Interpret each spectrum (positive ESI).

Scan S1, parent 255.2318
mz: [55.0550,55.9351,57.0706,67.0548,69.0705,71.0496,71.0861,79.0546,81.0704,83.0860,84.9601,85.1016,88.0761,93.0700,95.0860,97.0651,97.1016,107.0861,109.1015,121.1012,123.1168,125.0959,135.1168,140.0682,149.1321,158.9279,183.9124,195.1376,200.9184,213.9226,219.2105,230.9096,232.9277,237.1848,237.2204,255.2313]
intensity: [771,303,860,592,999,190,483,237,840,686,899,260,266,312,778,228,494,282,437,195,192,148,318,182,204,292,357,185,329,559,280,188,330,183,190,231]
label: ["C4H7+",null,"C4H9+ (loss of C12H22O2)","C5H7+ (loss of C11H24O2)","C5H9+ (loss of C11H22O2)","C4H7O+ (loss of C12H24O)","C5H11+ (loss of C11H20O2)","C6H7+ (loss of C10H24O2)","C6H9+ (loss of C10H22O2)","C6H11+ (loss of C10H20O2)",null,"C6H13+ (loss of C10H18O2)",null,"C7H9+ (loss of C9H22O2)","C7H11+ (loss of C9H20O2)","C6H9O+ (loss of C10H22O)","C7H13+ (loss of C9H18O2)","C8H11+ (loss of C8H20O2)","C8H13+ (loss of C8H18O2)","C9H13+ (loss of C7H18O2)","C9H15+ (loss of C7H16O2)","C8H13O+ (loss of C8H18O)","C10H15+ (loss of C6H16O2)",null,null,null,null,null,null,null,"C16H27+ (loss of 2 H2O)",null,null,null,null,"C16H31O2+ (precursor)"]
Which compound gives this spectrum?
Composition C16H31O2+; not identified further. tR 40 s.

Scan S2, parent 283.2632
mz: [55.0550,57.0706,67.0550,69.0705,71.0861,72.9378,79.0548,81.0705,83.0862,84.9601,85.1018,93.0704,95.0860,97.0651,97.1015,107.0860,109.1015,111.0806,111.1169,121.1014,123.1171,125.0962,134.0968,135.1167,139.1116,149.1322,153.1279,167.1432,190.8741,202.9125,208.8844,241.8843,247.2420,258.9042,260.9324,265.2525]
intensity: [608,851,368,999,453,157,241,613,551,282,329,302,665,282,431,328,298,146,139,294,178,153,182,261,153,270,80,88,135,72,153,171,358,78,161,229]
label: ["C4H7+","C4H9+","C5H7+","C5H9+","C5H11+",null,"C6H7+","C6H9+","C6H11+",null,"C6H13+ (loss of C12H22O2)","C7H9+ (loss of C11H26O2)","C7H11+ (loss of C11H24O2)","C6H9O+ (loss of C12H26O)","C7H13+ (loss of C11H22O2)","C8H11+ (loss of C10H24O2)","C8H13+ (loss of C10H22O2)","C7H11O+ (loss of C11H24O)","C8H15+ (loss of C10H20O2)","C9H13+ (loss of C9H22O2)","C9H15+ (loss of C9H20O2)","C8H13O+ (loss of C10H22O)",null,"C10H15+ (loss of C8H20O2)","C9H15O+ (loss of C9H20O)","C11H17+ (loss of C7H18O2)","C10H17O+ (loss of C8H18O)","C11H19O+ (loss of C7H16O)",null,null,null,null,"C18H31+ (loss of 2 H2O)",null,null,"C18H33O+ (loss of H2O)"]
Annotation?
[M+H]+ of C18H34O2. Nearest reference: FA 18:1; the fit is partial. (fatty acid). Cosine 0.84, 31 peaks. tR 52 s.

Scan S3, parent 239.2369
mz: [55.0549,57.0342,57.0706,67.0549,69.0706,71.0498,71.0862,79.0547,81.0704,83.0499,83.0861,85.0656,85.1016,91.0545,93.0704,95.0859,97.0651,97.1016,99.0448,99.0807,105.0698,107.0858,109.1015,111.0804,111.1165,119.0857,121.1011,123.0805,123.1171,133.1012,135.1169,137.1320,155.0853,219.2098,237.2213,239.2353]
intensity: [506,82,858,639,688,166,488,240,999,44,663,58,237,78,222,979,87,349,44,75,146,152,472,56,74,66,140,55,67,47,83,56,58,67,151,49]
label: ["C4H7+ (loss of C12H24O)","C3H5O+ (loss of C13H26)","C4H9+ (loss of C12H22O)","C5H7+ (loss of C11H24O)","C5H9+ (loss of C11H22O)","C4H7O+ (loss of C12H24)","C5H11+ (loss of C11H20O)","C6H7+ (loss of C10H24O)","C6H9+ (loss of C10H22O)","C5H7O+ (loss of C11H24)","C6H11+ (loss of C10H20O)","C5H9O+ (loss of C11H22)","C6H13+ (loss of C10H18O)",null,"C7H9+ (loss of C9H22O)","C7H11+ (loss of C9H20O)","C6H9O+ (loss of C10H22)","C7H13+ (loss of C9H18O)",null,"C6H11O+ (loss of C10H20)",null,"C8H11+ (loss of C8H20O)","C8H13+ (loss of C8H18O)","C7H11O+ (loss of C9H20)","C8H15+ (loss of C8H16O)",null,"C9H13+ (loss of C7H18O)",null,"C9H15+ (loss of C7H16O)",null,null,"C10H17+ (loss of C6H14O)",null,null,null,"C16H31O+ (precursor)"]
Identity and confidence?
Composition C16H31O+; not identified further. Class: Fatty Acyls. tR 3 s.

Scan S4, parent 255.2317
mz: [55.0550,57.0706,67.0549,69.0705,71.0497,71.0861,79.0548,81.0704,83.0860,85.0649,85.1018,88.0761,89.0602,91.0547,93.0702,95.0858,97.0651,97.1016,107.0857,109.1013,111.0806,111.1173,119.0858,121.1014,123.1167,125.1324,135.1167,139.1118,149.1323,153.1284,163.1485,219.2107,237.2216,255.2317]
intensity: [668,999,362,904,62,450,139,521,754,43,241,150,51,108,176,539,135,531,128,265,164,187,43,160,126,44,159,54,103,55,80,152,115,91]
label: ["C4H7+","C4H9+ (loss of C12H22O2)","C5H7+ (loss of C11H24O2)","C5H9+ (loss of C11H22O2)","C4H7O+ (loss of C12H24O)","C5H11+ (loss of C11H20O2)","C6H7+ (loss of C10H24O2)","C6H9+ (loss of C10H22O2)","C6H11+ (loss of C10H20O2)","C5H9O+ (loss of C11H22O)","C6H13+ (loss of C10H18O2)",null,null,"C7H7+ (loss of C9H24O2)","C7H9+ (loss of C9H22O2)","C7H11+ (loss of C9H20O2)","C6H9O+ (loss of C10H22O)","C7H13+ (loss of C9H18O2)","C8H11+ (loss of C8H20O2)","C8H13+ (loss of C8H18O2)","C7H11O+ (loss of C9H20O)","C8H15+ (loss of C8H16O2)","C9H11+ (loss of C7H20O2)","C9H13+ (loss of C7H18O2)","C9H15+ (loss of C7H16O2)","C9H17+ (loss of C7H14O2)","C10H15+ (loss of C6H16O2)","C9H15O+ (loss of C7H16O)",null,"C10H17O+ (loss of C6H14O)",null,"C16H27+ (loss of 2 H2O)","C16H29O+ (loss of H2O)","C16H31O2+ (precursor)"]
Which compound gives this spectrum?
Composition C16H31O2+; not identified further. Class: Fatty Acyls. tR 8 s.

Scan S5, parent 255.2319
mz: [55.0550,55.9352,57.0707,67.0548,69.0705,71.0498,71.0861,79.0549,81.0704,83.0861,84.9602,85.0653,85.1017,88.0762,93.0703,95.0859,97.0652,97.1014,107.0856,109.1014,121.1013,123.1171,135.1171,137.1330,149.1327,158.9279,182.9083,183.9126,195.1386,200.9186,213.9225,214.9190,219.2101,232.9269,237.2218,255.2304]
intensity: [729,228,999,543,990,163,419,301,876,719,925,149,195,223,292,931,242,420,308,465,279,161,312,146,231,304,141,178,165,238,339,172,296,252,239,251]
label: ["C4H7+",null,"C4H9+ (loss of C12H22O2)","C5H7+ (loss of C11H24O2)","C5H9+ (loss of C11H22O2)","C4H7O+ (loss of C12H24O)","C5H11+ (loss of C11H20O2)","C6H7+ (loss of C10H24O2)","C6H9+ (loss of C10H22O2)","C6H11+ (loss of C10H20O2)",null,"C5H9O+ (loss of C11H22O)","C6H13+ (loss of C10H18O2)",null,"C7H9+ (loss of C9H22O2)","C7H11+ (loss of C9H20O2)","C6H9O+ (loss of C10H22O)","C7H13+ (loss of C9H18O2)","C8H11+ (loss of C8H20O2)","C8H13+ (loss of C8H18O2)","C9H13+ (loss of C7H18O2)","C9H15+ (loss of C7H16O2)","C10H15+ (loss of C6H16O2)","C10H17+ (loss of C6H14O2)",null,null,null,null,null,null,null,null,null,null,"C16H29O+ (loss of H2O)","C16H31O2+ (precursor)"]
Best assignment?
Composition C16H31O2+; not identified further. tR 29 s.

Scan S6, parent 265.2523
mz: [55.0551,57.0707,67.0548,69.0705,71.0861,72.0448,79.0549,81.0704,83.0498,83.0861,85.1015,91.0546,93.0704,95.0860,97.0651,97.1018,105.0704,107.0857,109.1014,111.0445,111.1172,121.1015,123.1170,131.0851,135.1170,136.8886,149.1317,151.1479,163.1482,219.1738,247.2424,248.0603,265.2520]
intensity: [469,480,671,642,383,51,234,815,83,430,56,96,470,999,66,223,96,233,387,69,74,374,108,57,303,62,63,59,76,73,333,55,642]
label: ["C4H7+","C4H9+","C5H7+ (loss of C13H26O)","C5H9+ (loss of C13H24O)","C5H11+ (loss of C13H22O)",null,"C6H7+ (loss of C12H26O)","C6H9+ (loss of C12H24O)","C5H7O+ (loss of C13H26)","C6H11+ (loss of C12H22O)","C6H13+ (loss of C12H20O)","C7H7+ (loss of C11H26O)","C7H9+ (loss of C11H24O)","C7H11+ (loss of C11H22O)","C6H9O+ (loss of C12H24)","C7H13+ (loss of C11H20O)",null,"C8H11+ (loss of C10H22O)","C8H13+ (loss of C10H20O)",null,"C8H15+ (loss of C10H18O)","C9H13+ (loss of C9H20O)","C9H15+ (loss of C9H18O)",null,"C10H15+ (loss of C8H18O)",null,null,"C11H19+ (loss of C7H14O)","C12H19+ (loss of C6H14O)",null,"C18H31+ (loss of H2O)",null,"C18H33O+ (precursor)"]
Annotation?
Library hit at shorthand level: FA 18:1 | C18H34O2 | [M+H-H2O]+. Class: fatty acid. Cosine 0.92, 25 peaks. tR 5 s.

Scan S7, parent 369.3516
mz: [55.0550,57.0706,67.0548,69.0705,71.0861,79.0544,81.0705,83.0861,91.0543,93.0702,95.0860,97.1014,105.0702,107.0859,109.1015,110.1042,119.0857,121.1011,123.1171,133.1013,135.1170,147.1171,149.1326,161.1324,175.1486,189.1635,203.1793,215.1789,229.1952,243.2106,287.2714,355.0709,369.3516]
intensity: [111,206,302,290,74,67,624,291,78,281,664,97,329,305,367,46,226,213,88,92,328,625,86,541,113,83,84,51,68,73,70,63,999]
label: ["C4H7+","C4H9+","C5H7+","C5H9+","C5H11+","C6H7+","C6H9+","C6H11+","C7H7+","C7H9+","C7H11+","C7H13+","C8H9+","C8H11+","C8H13+",null,"C9H11+","C9H13+","C9H15+","C10H13+","C10H15+","C11H15+","C11H17+","C12H17+","C13H19+ (loss of C14H26)","C14H21+ (loss of C13H24)","C15H23+ (loss of C12H22)",null,"C17H25+ (loss of C10H20)","C18H27+ (loss of C9H18)",null,null,"C27H45+ (precursor)"]
What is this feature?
Composition C27H45+; not identified further. Class: Steroids and steroid derivatives. tR 46 s.

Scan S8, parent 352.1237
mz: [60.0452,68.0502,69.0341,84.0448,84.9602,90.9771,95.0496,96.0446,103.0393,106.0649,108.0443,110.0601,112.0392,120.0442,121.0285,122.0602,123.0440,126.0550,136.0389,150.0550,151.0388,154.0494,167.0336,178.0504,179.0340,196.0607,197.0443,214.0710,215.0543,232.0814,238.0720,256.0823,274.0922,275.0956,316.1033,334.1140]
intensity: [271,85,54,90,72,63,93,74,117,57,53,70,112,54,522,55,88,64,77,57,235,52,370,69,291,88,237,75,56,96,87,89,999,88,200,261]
label: ["C2H6NO+","C4H6N+","C4H5O+","C4H6NO+",null,null,"C6H7O+","C5H6NO+","C4H7O3+","C7H8N+","C6H6NO+","C6H8NO+","C5H6NO2+","C7H6NO+","C7H5O2+","C7H8NO+","C7H7O2+","C6H8NO2+","C7H6NO2+","C8H8NO2+","C8H7O3+","C7H8NO3+ (loss of C6H14O7)","C8H7O4+ (loss of C5H15NO6)","C9H8NO3+ (loss of C4H14O7)","C9H7O4+ (loss of C4H15NO6)",null,null,"C9H12NO5+ (loss of C4H10O5)",null,"C9H14NO6+ (loss of C4H8O4)","C11H12NO5+ (loss of C2H10O5)","C11H14NO6+ (loss of C2H8O4)","C11H16NO7+ (loss of C2H6O3)",null,"C13H18NO8+ (loss of 2 H2O)","C13H20NO9+ (loss of H2O)"]
What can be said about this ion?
Likely formula C13H21NO10 ([M+H]+, ion C13H22NO10+). Class: Organooxygen compounds. tR 40 s.
Possible structures for C13H21NO10 [M+H]+ (probability): N-Acetyl-9-O-acetylneuraminic acid, CC(=O)NC1C(O)CC(O)(C(=O)O)OC1C(O)C(O)COC(C)=O, p=0.28 | CC(=O)NC1C(OC(C)=O)CC(O)(C(=O)O)OC1C(O)C(O)CO, p=0.12 | 7-O-Acetyl-N-acetylneuraminic acid, CC(=O)NC1C(O)CC(O)(C(=O)O)OC1C(OC(C)=O)C(O)CO, p=0.07 | CC(=O)NC1C(O)CC(OC(C)=O)(C(=O)O)OC1C(O)C(O)CO, p=0.04 | CC(=O)N(C(C)=O)C1C(O)CC(O)(C(=O)O)OC1C(O)C(O)CO, p=0.03 | something else, p=0.46

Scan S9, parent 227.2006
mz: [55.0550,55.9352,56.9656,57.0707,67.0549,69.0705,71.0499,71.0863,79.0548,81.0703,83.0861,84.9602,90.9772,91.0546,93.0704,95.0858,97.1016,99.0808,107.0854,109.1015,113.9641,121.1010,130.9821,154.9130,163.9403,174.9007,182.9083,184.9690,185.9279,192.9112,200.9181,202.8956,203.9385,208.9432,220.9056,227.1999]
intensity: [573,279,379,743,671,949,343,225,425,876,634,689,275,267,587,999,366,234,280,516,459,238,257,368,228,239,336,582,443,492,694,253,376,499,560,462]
label: ["C4H7+ (loss of C10H20O2)",null,null,"C4H9+ (loss of C10H18O2)","C5H7+ (loss of C9H20O2)","C5H9+ (loss of C9H18O2)","C4H7O+ (loss of C10H20O)","C5H11+ (loss of C9H16O2)","C6H7+ (loss of C8H20O2)","C6H9+ (loss of C8H18O2)","C6H11+ (loss of C8H16O2)",null,null,"C7H7+ (loss of C7H20O2)","C7H9+ (loss of C7H18O2)","C7H11+ (loss of C7H16O2)","C7H13+ (loss of C7H14O2)","C6H11O+ (loss of C8H16O)","C8H11+ (loss of C6H16O2)","C8H13+ (loss of C6H14O2)",null,"C9H13+ (loss of C5H14O2)",null,null,null,null,null,null,null,null,null,null,null,null,null,"C14H27O2+ (precursor)"]
Which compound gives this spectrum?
Likely formula C14H26O2 ([M+H]+, ion C14H27O2+). tR 40 s.

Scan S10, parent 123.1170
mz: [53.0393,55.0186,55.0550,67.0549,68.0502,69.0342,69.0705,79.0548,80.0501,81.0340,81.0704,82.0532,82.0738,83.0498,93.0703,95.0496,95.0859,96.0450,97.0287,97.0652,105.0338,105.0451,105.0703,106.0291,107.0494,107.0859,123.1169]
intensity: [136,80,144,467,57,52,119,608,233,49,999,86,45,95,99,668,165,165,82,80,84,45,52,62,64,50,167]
label: ["C4H5+ (loss of C5H10)",null,"C4H7+ (loss of C5H8)","C5H7+ (loss of C4H8)",null,null,"C5H9+ (loss of C4H6)","C6H7+ (loss of C3H8)",null,null,"C6H9+ (loss of C3H6)",null,null,null,"C7H9+ (loss of C2H6)",null,"C7H11+ (loss of C2H4)",null,null,null,null,null,null,null,null,"C8H11+ (loss of CH4)","C9H15+ (precursor)"]
Identity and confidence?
Composition C9H15+; not identified further. tR 2 s.

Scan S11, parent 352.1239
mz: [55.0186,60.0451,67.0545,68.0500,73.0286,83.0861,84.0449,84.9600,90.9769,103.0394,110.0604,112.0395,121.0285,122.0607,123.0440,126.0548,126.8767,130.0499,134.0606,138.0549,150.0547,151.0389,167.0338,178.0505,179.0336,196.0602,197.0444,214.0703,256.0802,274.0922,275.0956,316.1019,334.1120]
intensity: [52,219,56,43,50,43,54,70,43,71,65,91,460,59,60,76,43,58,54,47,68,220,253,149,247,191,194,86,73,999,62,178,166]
label: [null,"C2H6NO+","C5H7+","C4H6N+",null,null,"C4H6NO+",null,null,"C4H7O3+","C6H8NO+","C5H6NO2+","C7H5O2+","C7H8NO+","C7H7O2+","C6H8NO2+",null,"C5H8NO3+",null,"C7H8NO2+","C8H8NO2+","C8H7O3+","C8H7O4+ (loss of C5H15NO6)","C9H8NO3+ (loss of C4H14O7)","C9H7O4+ (loss of C4H15NO6)",null,null,null,null,"C11H16NO7+ (loss of C2H6O3)",null,null,null]
Identity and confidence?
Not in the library, but it fragments like Aceneuramic acid (CC(=O)NC(C(O)CC(=O)C(=O)O)C(O)C(O)C(O)CO) offset by +42.0106 = +C2H2O. Formula C13H21NO10, [M+H]+. The link is tentative. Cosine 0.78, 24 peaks. tR 51 s.

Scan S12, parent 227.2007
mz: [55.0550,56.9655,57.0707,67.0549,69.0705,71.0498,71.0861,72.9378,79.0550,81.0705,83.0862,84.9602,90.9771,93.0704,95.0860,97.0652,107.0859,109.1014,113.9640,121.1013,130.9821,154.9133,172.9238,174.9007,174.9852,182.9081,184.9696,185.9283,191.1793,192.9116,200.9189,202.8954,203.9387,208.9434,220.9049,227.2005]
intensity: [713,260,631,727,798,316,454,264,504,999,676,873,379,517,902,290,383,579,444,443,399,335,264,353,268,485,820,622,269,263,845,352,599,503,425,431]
label: ["C4H7+ (loss of C10H20O2)",null,"C4H9+ (loss of C10H18O2)","C5H7+ (loss of C9H20O2)","C5H9+ (loss of C9H18O2)","C4H7O+ (loss of C10H20O)","C5H11+ (loss of C9H16O2)",null,"C6H7+ (loss of C8H20O2)","C6H9+ (loss of C8H18O2)","C6H11+ (loss of C8H16O2)",null,null,"C7H9+ (loss of C7H18O2)","C7H11+ (loss of C7H16O2)","C6H9O+ (loss of C8H18O)","C8H11+ (loss of C6H16O2)","C8H13+ (loss of C6H14O2)",null,"C9H13+ (loss of C5H14O2)",null,null,null,null,null,null,null,null,"C14H23+ (loss of 2 H2O)",null,null,null,null,null,null,"C14H27O2+ (precursor)"]
What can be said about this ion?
Likely formula C14H26O2 ([M+H]+, ion C14H27O2+). tR 51 s.

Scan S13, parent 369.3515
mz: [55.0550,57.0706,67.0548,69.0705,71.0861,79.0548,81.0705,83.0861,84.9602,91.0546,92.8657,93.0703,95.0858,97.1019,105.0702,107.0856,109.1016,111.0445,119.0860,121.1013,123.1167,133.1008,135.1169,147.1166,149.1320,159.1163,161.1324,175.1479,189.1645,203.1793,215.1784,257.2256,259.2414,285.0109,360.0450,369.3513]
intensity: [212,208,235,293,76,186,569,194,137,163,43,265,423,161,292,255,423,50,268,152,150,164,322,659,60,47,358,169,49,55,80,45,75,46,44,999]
label: ["C4H7+","C4H9+","C5H7+","C5H9+","C5H11+","C6H7+","C6H9+","C6H11+",null,"C7H7+",null,"C7H9+","C7H11+","C7H13+","C8H9+","C8H11+","C8H13+",null,"C9H11+","C9H13+","C9H15+","C10H13+","C10H15+","C11H15+","C11H17+",null,"C12H17+","C13H19+ (loss of C14H26)","C14H21+ (loss of C13H24)","C15H23+ (loss of C12H22)",null,null,null,null,null,"C27H45+ (precursor)"]
Identity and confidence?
Composition C27H45+; not identified further. Class: Steroids and steroid derivatives. tR 24 s.

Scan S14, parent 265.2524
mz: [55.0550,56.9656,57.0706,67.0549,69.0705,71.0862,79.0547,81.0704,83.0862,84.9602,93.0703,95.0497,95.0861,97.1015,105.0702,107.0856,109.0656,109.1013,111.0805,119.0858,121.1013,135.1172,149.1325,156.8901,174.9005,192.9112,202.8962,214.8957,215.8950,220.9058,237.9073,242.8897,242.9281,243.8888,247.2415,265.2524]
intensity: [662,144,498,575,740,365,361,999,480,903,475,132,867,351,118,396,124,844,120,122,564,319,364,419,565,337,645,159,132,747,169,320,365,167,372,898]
label: ["C4H7+",null,"C4H9+","C5H7+ (loss of C13H26O)","C5H9+ (loss of C13H24O)","C5H11+ (loss of C13H22O)","C6H7+ (loss of C12H26O)","C6H9+ (loss of C12H24O)","C6H11+ (loss of C12H22O)",null,"C7H9+ (loss of C11H24O)","C6H7O+ (loss of C12H26)","C7H11+ (loss of C11H22O)","C7H13+ (loss of C11H20O)","C8H9+ (loss of C10H24O)","C8H11+ (loss of C10H22O)","C7H9O+ (loss of C11H24)","C8H13+ (loss of C10H20O)","C7H11O+ (loss of C11H22)","C9H11+ (loss of C9H22O)","C9H13+ (loss of C9H20O)","C10H15+ (loss of C8H18O)","C11H17+ (loss of C7H16O)",null,null,null,null,null,null,null,null,null,null,null,null,"C18H33O+ (precursor)"]
What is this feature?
Composition C18H33O+; not identified further. tR 34 s.

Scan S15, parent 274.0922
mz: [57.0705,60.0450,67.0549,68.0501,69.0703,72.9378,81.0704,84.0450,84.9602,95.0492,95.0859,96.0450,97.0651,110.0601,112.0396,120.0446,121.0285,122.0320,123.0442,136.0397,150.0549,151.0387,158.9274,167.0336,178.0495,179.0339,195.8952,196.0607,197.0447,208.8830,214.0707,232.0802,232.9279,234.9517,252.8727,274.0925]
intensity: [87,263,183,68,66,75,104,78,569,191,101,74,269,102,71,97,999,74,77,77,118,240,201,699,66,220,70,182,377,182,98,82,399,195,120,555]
label: ["C4H9+","C2H6NO+","C5H7+","C4H6N+","C5H9+",null,"C6H9+ (loss of C5H7NO7)","C4H6NO+ (loss of C7H10O6)",null,"C6H7O+ (loss of C5H9NO6)","C7H11+ (loss of C4H5NO7)","C5H6NO+ (loss of C6H10O6)","C6H9O+ (loss of C5H7NO6)","C6H8NO+ (loss of C5H8O6)","C5H6NO2+ (loss of C6H10O5)","C7H6NO+ (loss of C4H10O6)","C7H5O2+ (loss of C4H11NO5)",null,"C7H7O2+ (loss of C4H9NO5)","C7H6NO2+ (loss of C4H10O5)","C8H8NO2+ (loss of C3H8O5)","C8H7O3+ (loss of C3H9NO4)",null,"C8H7O4+ (loss of C3H9NO3)","C9H8NO3+ (loss of C2H8O4)","C9H7O4+ (loss of C2H9NO3)",null,"C9H10NO4+ (loss of C2H6O3)","C9H9O5+ (loss of C2H7NO2)",null,null,null,null,null,null,"C11H16NO7+ (precursor)"]
Annotation?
Composition C11H16NO7+; not identified further. Possibly formed in the source. tR 51 s.

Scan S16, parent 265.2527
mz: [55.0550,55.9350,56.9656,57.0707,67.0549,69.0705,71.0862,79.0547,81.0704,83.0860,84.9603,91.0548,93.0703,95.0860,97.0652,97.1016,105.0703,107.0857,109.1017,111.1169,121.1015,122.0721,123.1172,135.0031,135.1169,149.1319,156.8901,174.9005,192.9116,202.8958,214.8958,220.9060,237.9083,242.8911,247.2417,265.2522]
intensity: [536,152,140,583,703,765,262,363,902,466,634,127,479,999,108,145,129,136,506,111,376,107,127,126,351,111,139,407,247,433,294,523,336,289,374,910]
label: ["C4H7+",null,null,"C4H9+","C5H7+ (loss of C13H26O)","C5H9+ (loss of C13H24O)","C5H11+ (loss of C13H22O)","C6H7+ (loss of C12H26O)","C6H9+ (loss of C12H24O)","C6H11+ (loss of C12H22O)",null,"C7H7+ (loss of C11H26O)","C7H9+ (loss of C11H24O)","C7H11+ (loss of C11H22O)","C6H9O+ (loss of C12H24)","C7H13+ (loss of C11H20O)","C8H9+ (loss of C10H24O)","C8H11+ (loss of C10H22O)","C8H13+ (loss of C10H20O)","C8H15+ (loss of C10H18O)","C9H13+ (loss of C9H20O)",null,"C9H15+ (loss of C9H18O)",null,"C10H15+ (loss of C8H18O)",null,null,null,null,null,null,null,null,null,"C18H31+ (loss of H2O)","C18H33O+ (precursor)"]
Annotation?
Composition C18H33O+; not identified further. Class: Fatty Acyls. tR 45 s.

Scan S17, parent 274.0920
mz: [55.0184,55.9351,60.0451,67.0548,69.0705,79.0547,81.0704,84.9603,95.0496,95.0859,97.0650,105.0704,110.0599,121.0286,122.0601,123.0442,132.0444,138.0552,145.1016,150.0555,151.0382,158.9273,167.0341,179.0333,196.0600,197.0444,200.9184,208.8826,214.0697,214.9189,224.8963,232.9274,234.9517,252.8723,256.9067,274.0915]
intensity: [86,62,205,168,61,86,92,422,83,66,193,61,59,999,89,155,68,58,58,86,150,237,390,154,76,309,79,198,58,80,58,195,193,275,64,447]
label: ["C3H3O+",null,"C2H6NO+","C5H7+","C5H9+","C6H7+ (loss of C5H9NO7)","C6H9+ (loss of C5H7NO7)",null,"C6H7O+ (loss of C5H9NO6)","C7H11+ (loss of C4H5NO7)","C6H9O+ (loss of C5H7NO6)","C8H9+ (loss of C3H7NO7)","C6H8NO+ (loss of C5H8O6)","C7H5O2+ (loss of C4H11NO5)","C7H8NO+ (loss of C4H8O6)","C7H7O2+ (loss of C4H9NO5)","C8H6NO+ (loss of C3H10O6)","C7H8NO2+ (loss of C4H8O5)",null,"C8H8NO2+ (loss of C3H8O5)",null,null,"C8H7O4+ (loss of C3H9NO3)",null,null,"C9H9O5+ (loss of C2H7NO2)",null,null,null,null,null,null,null,null,null,"C11H16NO7+ (precursor)"]
Best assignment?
Composition C11H16NO7+; not identified further. Possibly formed in the source. tR 40 s.

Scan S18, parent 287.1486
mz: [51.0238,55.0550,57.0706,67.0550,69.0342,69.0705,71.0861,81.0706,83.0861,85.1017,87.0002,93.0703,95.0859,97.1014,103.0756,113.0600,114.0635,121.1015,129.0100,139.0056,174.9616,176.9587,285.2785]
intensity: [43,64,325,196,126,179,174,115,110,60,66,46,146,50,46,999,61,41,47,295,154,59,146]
label: ["C4H3+","C4H7+","C4H9+","C5H7+","C4H5O+","C5H9+","C5H11+","C6H9+","C6H11+","C6H13+",null,"C7H9+ (loss of C7H14O6)","C7H11+ (loss of C7H12O6)","C7H13+ (loss of C7H10O6)","C5H11O2+ (loss of C9H12O4)","C6H9O2+ (loss of C8H14O4)",null,"C9H13+ (loss of C5H10O6)",null,null,null,null,null]
What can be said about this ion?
Likely formula C14H22O6 ([M+H]+, ion C14H23O6+). tR 5 s.
Possible structures for C14H22O6 [M+H]+ (probability): C=C(C)C(=O)OCCOCCOCCOC(=O)C(=C)C, p=0.46 | something else, p=0.54

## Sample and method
Mass spectrometer: Q Exactive
Sample: run type: blank; method: C8 column, positive mode, Q Exactive
Dataset: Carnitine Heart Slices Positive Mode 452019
